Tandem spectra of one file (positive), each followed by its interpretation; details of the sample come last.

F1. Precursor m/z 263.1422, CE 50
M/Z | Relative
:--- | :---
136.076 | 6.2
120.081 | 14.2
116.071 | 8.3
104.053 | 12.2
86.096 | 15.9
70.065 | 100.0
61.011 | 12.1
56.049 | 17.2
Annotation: Likely formula C11H22N2O3S ([M+H]+, ion C11H23N2O3S+). Likely class: Carboxylic acids and derivatives. Elutes at 178 s.
Candidates for C11H22N2O3S [M+H]+, with the chance of each: 0.42 methionylisoleucine, CCC(C)C(NC(=O)C(N)CCSC)C(=O)O | 0.58 not listed

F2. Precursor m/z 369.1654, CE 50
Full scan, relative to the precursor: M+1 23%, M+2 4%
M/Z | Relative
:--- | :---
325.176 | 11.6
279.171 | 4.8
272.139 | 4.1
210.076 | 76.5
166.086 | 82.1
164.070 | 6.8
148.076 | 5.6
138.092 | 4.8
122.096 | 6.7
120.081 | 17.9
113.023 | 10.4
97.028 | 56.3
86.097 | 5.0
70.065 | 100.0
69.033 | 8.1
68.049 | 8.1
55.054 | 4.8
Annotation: Main product ions: 210.076 C10H12NO4+, 166.086 C9H12NO2+, 97.028 C5H5O2+, 70.065 C4H8N+. Likely formula C17H24N2O7 ([M+H]+, ion C17H25N2O7+). Likely class: Carboxylic acids and derivatives. Elutes at 178 s.

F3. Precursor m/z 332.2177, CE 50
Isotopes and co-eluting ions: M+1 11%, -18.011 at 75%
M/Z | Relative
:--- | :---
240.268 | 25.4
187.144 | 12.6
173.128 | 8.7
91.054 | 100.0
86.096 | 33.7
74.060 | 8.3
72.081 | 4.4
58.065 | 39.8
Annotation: Assigned ions: 91.054 C7H7+, 86.096 C5H12N+, 58.065 C3H8N+. Likely formula C15H29N3O5 ([M+H]+, ion C15H30N3O5+). Elutes at 178 s.
Candidates for C15H29N3O5 [M+H]+, with the chance of each: 0.50 Ile-Thr-Val, CCC(C)C(N)C(=O)NC(C(=O)NC(C(=O)O)C(C)C)C(C)O | 0.08 Leu-Thr-Val, CC(C)CC(N)C(=O)NC(C(=O)NC(C(=O)O)C(C)C)C(C)O | 0.42 not listed

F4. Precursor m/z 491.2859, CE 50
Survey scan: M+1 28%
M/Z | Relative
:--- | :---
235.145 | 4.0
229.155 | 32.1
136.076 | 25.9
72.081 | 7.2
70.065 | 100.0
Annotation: Peaks explained: 229.155 C11H21N2O3+, 136.076 C8H10NO+, 72.081 C4H10N+, 70.065 C4H8N+. Composition C25H39N4O6+; not identified further. Elutes at 179 s.

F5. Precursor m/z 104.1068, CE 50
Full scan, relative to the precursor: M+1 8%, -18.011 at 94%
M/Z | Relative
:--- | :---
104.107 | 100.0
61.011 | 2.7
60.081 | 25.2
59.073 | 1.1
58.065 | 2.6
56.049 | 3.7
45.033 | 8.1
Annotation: The precursor loses C3H9N (trimethylamine) to 45.033. Characteristic ions: 60.081 protonated trimethylamine. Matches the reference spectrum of Choline. Formula C5H14NO, ion [M]+, structure C[N+](C)(C)CCO. No standard was run, so an isomer is possible. (Organic nitrogen compounds / Organonitrogen compounds). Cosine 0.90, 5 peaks. Elutes at 179 s.

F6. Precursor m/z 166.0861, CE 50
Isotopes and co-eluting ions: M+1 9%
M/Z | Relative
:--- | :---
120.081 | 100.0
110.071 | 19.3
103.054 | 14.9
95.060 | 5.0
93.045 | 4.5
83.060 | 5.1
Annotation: Peaks explained: 120.081 C8H10N+, 103.054 C8H7+. Composition C9H12NO2+; not identified further. Likely class: Carboxylic acids and derivatives. May be an in-source fragment. Elutes at 179 s.

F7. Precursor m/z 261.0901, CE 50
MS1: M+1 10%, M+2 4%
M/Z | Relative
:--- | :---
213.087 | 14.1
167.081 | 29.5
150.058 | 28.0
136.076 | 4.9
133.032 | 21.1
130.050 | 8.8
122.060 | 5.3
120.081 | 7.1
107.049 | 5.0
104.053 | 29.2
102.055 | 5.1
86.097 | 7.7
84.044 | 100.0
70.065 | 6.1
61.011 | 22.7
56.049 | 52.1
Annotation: Fragments: 167.081 C8H11N2O2+, 84.044 C4H6NO+. C10H16N2O4S, [M+H]+: PyroGlu-Met or an isomer (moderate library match). CSCCC(NC(=O)C1CCC(=O)N1)C(=O)O. Compound class: Organic acids and derivatives / Carboxylic acids and derivatives. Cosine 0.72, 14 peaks. Elutes at 179 s.

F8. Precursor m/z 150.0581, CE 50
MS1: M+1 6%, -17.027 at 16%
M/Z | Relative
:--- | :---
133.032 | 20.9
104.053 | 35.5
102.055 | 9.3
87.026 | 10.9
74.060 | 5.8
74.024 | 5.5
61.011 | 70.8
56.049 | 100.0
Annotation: Neutral losses: CH2O2 (formic acid (or H2O + CO)) to 104.053. [M+H]+, C5H11NO2S, CSCCC(N)C(=O)O, Methionine [level 2] Isomers are not excluded. Belongs to Carboxylic acids and derivatives. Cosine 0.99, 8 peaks. Possibly an in-source product of F7. Elutes at 179 s.

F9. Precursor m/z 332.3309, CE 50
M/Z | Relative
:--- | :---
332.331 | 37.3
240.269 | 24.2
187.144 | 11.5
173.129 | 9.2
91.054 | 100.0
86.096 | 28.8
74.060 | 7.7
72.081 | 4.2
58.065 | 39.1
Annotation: Peaks explained: 240.269 C16H34N+, 91.054 C7H7+, 86.096 C5H12N+, 58.065 C3H8N+. [M]+ of C23H42N: Benzyl-dimethyl-tetradecylammonium, CCCCCCCCCCCCCC[N+](C)(C)Cc1ccccc1, or an isomer much like it. Likely class: Benzene and substituted derivatives. Elutes at 179 s.
Candidates for C23H42N [M]+, with the chance of each: 0.92 Benzyl-dimethyl-tetradecylammonium, CCCCCCCCCCCCCC[N+](C)(C)Cc1ccccc1 | 0.08 not listed

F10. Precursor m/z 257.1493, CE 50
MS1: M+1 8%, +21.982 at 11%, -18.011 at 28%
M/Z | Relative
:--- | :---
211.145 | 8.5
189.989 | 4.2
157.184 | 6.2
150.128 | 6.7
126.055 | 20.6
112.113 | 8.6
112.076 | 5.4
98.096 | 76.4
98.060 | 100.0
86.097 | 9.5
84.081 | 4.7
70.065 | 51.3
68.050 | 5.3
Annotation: Main product ions: 98.096 C6H12N+, 98.060 C5H8NO+. Composition C12H21N2O4+; not identified further. Likely class: Carboxylic acids and derivatives. Elutes at 179 s.
Candidates for C12H20N2O4 [M+H]+, with the chance of each: 0.06 CCC(C)C(NC(=O)C1CCCN1C=O)C(=O)O (in silico) | 0.04 CC(C)CC(NC(=O)C1CCCN1C=O)C(=O)O (in silico) | 0.90 not listed

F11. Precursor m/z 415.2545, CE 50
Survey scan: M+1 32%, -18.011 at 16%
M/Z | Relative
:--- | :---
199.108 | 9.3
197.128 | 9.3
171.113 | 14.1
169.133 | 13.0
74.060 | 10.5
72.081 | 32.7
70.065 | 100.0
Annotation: Likely formula C19H34N4O6 ([M+H]+, ion C19H35N4O6+). Likely class: Polypeptides. Elutes at 179 s.
Candidates for C19H34N4O6 [M+H]+, with the chance of each: 0.21 CC(C)C(NC(=O)C(NC(=O)C1CCCN1C(=O)C(N)C(C)O)C(C)C)C(=O)O (in silico) | 0.79 not listed

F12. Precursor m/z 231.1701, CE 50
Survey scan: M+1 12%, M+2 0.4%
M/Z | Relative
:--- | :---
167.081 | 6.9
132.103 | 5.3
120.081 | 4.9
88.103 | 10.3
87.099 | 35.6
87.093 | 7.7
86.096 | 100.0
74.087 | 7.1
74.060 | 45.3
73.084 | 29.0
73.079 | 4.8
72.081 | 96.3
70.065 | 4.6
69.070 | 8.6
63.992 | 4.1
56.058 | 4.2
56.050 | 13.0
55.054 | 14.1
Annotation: Composition C11H23N2O3+; not identified further. Likely class: Carboxylic acids and derivatives. Elutes at 179 s.

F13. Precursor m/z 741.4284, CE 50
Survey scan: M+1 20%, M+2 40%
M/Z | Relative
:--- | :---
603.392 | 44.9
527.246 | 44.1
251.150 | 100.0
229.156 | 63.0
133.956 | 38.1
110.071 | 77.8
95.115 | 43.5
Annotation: No confident match or formula. Elutes at 179 s.

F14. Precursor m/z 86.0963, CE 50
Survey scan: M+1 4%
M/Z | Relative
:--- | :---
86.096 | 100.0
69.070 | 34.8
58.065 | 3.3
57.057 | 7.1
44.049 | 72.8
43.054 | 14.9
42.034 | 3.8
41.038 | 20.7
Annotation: Fragments: 69.070 C5H9+, 58.065 C3H8N+, 44.049 C2H6N+, 43.054 C3H7+, 42.034 C2H4N+, 41.038 C3H5+. Composition C5H12N+; not identified further. Elutes at 180 s.

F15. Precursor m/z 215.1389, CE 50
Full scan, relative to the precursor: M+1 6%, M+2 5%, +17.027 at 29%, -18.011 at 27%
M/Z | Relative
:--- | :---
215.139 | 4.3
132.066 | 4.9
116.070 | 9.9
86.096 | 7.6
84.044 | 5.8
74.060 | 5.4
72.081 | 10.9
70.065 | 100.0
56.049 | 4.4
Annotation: Fragment formulas: 116.070 C5H10NO2+, 86.096 C5H12N+, 72.081 C4H10N+, 70.065 C4H8N+. Tentative: H-Pro-Val-OH (C10H18N2O3, [M+H]+), CC(C)C(NC(=O)C1CCCN1)C(=O)O, or a close isomer. (Carboxylic acids and derivatives). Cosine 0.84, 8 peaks. Elutes at 180 s.

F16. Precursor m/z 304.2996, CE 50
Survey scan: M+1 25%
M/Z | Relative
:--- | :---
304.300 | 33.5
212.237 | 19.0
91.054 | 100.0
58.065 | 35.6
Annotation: Assigned ions: 212.237 C14H30N+, 91.054 C7H7+, 58.065 C3H8N+. Composition C21H38N+; not identified further. Likely class: Benzene and substituted derivatives. Elutes at 180 s.

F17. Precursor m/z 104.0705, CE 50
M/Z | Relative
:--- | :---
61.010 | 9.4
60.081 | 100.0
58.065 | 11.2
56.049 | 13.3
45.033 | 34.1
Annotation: Main product ions: 60.081 C3H10N+, 45.033 C2H5O+. Likely formula C4H9NO2 ([M+H]+, ion C4H10NO2+). Elutes at 180 s.
Candidates, with the chance of each: 0.10 3-aminoisobutanoic acid, CC(CN)C(=O)O as [M+H]+ | 0.06 carboxy(trimethyl)azanium, C[N+](C)(C)C(=O)O as [M]+ | 0.04 gamma-Aminobutyric acid, NCCCC(=O)O as [M+H]+ | 0.80 not listed

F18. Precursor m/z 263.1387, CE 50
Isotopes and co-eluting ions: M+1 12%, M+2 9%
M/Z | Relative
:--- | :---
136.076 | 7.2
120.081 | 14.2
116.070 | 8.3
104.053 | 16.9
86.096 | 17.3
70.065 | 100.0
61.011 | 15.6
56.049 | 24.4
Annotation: Assigned ions: 120.081 C8H10N+, 86.096 C5H12N+, 70.065 C4H8N+, 56.049 C3H6N+. Composition C14H19N2O3+; not identified further. Likely class: Carboxylic acids and derivatives. Elutes at 181 s.

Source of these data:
Instrument: Thermo Orbitrap Exploris 240
Run type: pooled QC
Run details: material: Bacterial cells
Title: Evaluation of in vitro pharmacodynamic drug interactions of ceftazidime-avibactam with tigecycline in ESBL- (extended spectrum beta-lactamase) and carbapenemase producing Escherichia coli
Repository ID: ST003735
